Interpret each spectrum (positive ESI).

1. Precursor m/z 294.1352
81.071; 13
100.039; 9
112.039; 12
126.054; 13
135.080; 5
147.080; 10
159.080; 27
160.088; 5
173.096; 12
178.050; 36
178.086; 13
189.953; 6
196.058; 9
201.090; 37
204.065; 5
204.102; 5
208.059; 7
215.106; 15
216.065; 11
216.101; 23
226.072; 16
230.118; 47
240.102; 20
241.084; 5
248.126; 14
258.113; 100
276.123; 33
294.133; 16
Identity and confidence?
C15H20NO5+; most likely C15H19NO5 as [M+H]+. No structure assigned. RT 227 s.
Assigned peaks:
- 81.071 = C6H9+
- 100.039 = C4H6NO2+
- 112.039 = C5H6NO2+
- 126.054 = C6H8NO2+
- 135.080 = C9H11O+
- 147.080 = C10H11O+
- 159.080 = C11H11O+
- 173.096 = C12H13O+
- 178.050 = C9H8NO3+
- 178.086 = C10H12NO2+
- 201.090 = C13H13O2+ (C2H7NO3 lost)
- 204.065 = C11H10NO3+ (C4H10O2 lost)
- 204.102 = C12H14NO2+ (C3H6O3 lost)
- 208.059 = C10H10NO4+ (C5H10O lost)
- 215.106 = C14H15O2+ (CH5NO3 lost)
- 216.065 = C12H10NO3+ (C3H10O2 lost)
- 216.101 = C13H14NO2+ (C2H6O3 lost)
- 230.118 = C14H16NO2+ (CH2O2 + H2O lost)
- 240.102 = C15H14NO2+ (3 H2O lost)
- 241.084 = C15H13O3+ (2 H2O + NH3 lost)
- 248.126 = C14H18NO3+ (CH2O2 lost)
- 258.113 = C15H16NO3+ (2 H2O lost)
- 276.123 = C15H18NO4+ (H2O lost)
- 294.133 = C15H20NO5+ (precursor)

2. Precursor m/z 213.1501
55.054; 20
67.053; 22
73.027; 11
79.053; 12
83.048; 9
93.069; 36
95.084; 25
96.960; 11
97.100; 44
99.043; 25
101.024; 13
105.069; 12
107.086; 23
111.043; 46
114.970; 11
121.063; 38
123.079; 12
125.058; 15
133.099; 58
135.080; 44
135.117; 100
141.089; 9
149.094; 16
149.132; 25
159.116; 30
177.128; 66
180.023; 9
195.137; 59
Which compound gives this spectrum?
Ion formula C12H21O3+; adduct and structure open. RT 235 s.
Assigned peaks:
- 55.054 = C4H7+
- 79.053 = C6H7+
- 83.048 = C5H7O+
- 93.069 = C7H9+
- 97.100 = C7H13+
- 99.043 = C5H7O2+
- 101.024 = C4H5O3+
- 105.069 = C8H9+
- 107.086 = C8H11+
- 111.043 = C6H7O2+
- 135.080 = C9H11O+ (C3H10O2 lost)
- 135.117 = C10H15+ (C2H6O3 lost)
- 149.132 = C11H17+ (CH2O2 + H2O lost)
- 159.116 = C12H15+ (3 H2O lost)
- 195.137 = C12H19O2+ (H2O lost)

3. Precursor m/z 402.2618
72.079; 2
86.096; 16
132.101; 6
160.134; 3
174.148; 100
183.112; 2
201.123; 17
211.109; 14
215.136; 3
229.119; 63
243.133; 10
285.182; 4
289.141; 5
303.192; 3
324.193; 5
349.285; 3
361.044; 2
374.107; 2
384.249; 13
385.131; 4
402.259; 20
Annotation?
C19H36N3O6+; most likely C19H35N3O6 as [M+H]+. No structure assigned. Class: Polypeptides. RT 236 s.
Assigned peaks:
- 86.096 = C5H12N+
- 132.101 = C6H14NO2+
- 174.148 = C9H20NO2+
- 201.123 = C9H17N2O3+
- 211.109 = C13H13N3+•
- 229.119 = C10H17N2O4+
- 243.133 = C11H19N2O4+
- 384.249 = C19H34N3O5+ (H2O lost)
- 402.259 = C19H36N3O6+ (precursor)

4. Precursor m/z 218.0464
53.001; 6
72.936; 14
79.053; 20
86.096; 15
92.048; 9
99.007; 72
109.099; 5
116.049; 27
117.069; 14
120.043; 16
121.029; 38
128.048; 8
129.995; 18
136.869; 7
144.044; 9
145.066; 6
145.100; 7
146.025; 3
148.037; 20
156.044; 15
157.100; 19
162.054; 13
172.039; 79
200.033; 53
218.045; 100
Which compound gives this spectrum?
Ion formula C11H8NO4+; adduct and structure open. RT 237 s.
Assigned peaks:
- 99.007 = C4H3O3+
- 116.049 = C8H6N+
- 120.043 = C7H6NO+ (C4H2O3 lost)
- 121.029 = C7H5O2+ (C4H3NO2 lost)
- 144.044 = C9H6NO+ (C2H2O3 lost)
- 156.044 = C10H6NO+ (CH2O3 lost)
- 162.054 = C9H8NO2+ (C2O2 lost)
- 172.039 = C10H6NO2+ (CH2O2 lost)
- 200.033 = C11H6NO3+ (H2O lost)
- 218.045 = C11H8NO4+ (precursor)

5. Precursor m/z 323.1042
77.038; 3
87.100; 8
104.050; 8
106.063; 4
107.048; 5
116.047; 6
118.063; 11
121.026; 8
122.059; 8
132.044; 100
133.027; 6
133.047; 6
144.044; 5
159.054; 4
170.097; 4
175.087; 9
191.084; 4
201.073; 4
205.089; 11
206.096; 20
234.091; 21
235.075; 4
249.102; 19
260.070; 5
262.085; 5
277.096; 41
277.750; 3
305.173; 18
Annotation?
C18H15N2O4+; most likely C18H14N2O4 as [M+H]+. No structure assigned. RT 238 s.
Assigned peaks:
- 104.050 = C7H6N+
- 107.048 = C7H7O+
- 122.059 = C7H8NO+
- 132.044 = C8H6NO+
- 144.044 = C9H6NO+
- 175.087 = C10H11N2O+
- 205.089 = C15H11N+•
- 206.096 = C15H12N+
- 234.091 = C16H12NO+ (C2H3NO3 lost)
- 249.102 = C16H13N2O+ (C2H2O3 lost)
- 260.070 = C17H10NO2+ (CH5NO2 lost)
- 262.085 = C17H12NO2+ (CH3NO2 lost)
- 277.096 = C17H13N2O2+ (CH2O2 lost)

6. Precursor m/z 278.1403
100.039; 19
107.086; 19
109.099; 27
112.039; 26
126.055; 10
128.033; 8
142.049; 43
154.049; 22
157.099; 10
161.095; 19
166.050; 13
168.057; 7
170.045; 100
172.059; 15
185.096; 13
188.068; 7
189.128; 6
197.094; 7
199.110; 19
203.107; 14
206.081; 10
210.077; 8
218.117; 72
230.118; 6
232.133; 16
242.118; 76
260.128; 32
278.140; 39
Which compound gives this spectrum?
C15H20NO4+; most likely C15H19NO4 as [M+H]+. No structure assigned. RT 238 s.
Assigned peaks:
- 100.039 = C4H6NO2+
- 107.086 = C8H11+
- 112.039 = C5H6NO2+
- 126.055 = C6H8NO2+
- 142.049 = C6H8NO3+
- 154.049 = C7H8NO3+
- 161.095 = C11H13O+
- 166.050 = C8H8NO3+
- 170.045 = C7H8NO4+
- 172.059 = C7H10NO4+
- 185.096 = C13H13O+ (C2H7NO3 lost)
- 189.128 = C13H17O+ (C2H3NO3 lost)
- 203.107 = C13H15O2+ (C2H5NO2 lost)
- 206.081 = C11H12NO3+ (C4H8O lost)
- 218.117 = C13H16NO2+ (C2H4O2 lost)
- 230.118 = C14H16NO2+ (CH4O2 lost)
- 232.133 = C14H18NO2+ (CH2O2 lost)
- 242.118 = C15H16NO2+ (2 H2O lost)
- 260.128 = C15H18NO3+ (H2O lost)
- 278.140 = C15H20NO4+ (precursor)

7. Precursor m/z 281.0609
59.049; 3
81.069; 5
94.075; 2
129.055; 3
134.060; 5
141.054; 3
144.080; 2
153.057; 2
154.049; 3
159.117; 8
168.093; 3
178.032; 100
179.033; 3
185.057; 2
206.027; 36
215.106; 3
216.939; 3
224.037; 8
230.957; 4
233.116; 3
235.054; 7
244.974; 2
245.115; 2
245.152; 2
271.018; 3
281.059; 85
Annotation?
C12H13N2O4S+; most likely C12H12N2O4S as [M+H]+. No structure assigned. RT 242 s.
Assigned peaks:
- 81.069 = C6H9+
- 134.060 = C8H8NO+
- 178.032 = C9H8NOS+
- 206.027 = C10H8NO2S+ (C2H5NO2 lost)
- 224.037 = C10H10NO3S+ (C2H3NO lost)
- 235.054 = C11H11N2O2S+ (CH2O2 lost)
- 281.059 = C12H13N2O4S+ (precursor)
Chance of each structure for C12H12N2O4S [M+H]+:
- O=C(O)CNC(=O)C1CSC(c2ccccc2O)=N1 (in silico) 0.15
- something else 0.85

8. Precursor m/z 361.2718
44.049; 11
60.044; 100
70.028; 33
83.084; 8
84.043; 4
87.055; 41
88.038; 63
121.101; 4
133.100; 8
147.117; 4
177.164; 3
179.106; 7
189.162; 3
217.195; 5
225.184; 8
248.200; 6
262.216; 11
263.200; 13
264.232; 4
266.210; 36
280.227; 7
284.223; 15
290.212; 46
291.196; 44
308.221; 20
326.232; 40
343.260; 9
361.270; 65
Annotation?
C18H37N2O5+; most likely C18H36N2O5 as [M+H]+. No structure assigned. RT 250 s.
Assigned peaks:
- 44.049 = C2H6N+
- 60.044 = C2H6NO+
- 70.028 = C3H4NO+
- 84.043 = C4H6NO+
- 87.055 = C3H7N2O+
- 88.038 = C3H6NO2+
- 121.101 = C9H13+
- 133.100 = C10H13+
- 179.106 = C11H15O2+
- 217.195 = C16H25+
- 225.184 = C14H25O2+
- 248.200 = C16H26NO+
- 262.216 = C17H28NO+ (CH9NO4 lost)
- 263.200 = C17H27O2+ (CH10N2O3 lost)
- 264.232 = C17H30NO+ (CH7NO4 lost)
- 266.210 = C16H28NO2+ (C2H9NO3 lost)
- 280.227 = C17H30NO2+ (CH7NO3 lost)
- 290.212 = C18H28NO2+ (H9NO3 lost)
- 308.221 = C18H30NO3+ (2 H2O + NH3 lost)
- 326.232 = C18H32NO4+ (H2O + NH3 lost)
- 343.260 = C18H35N2O4+ (H2O lost)
- 361.270 = C18H37N2O5+ (precursor)

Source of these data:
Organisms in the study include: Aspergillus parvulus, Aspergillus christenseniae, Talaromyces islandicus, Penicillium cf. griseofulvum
MS platform: 6545 Q-TOF LC/MS
Title: Production of fungal quinones - problems and prospects MS data
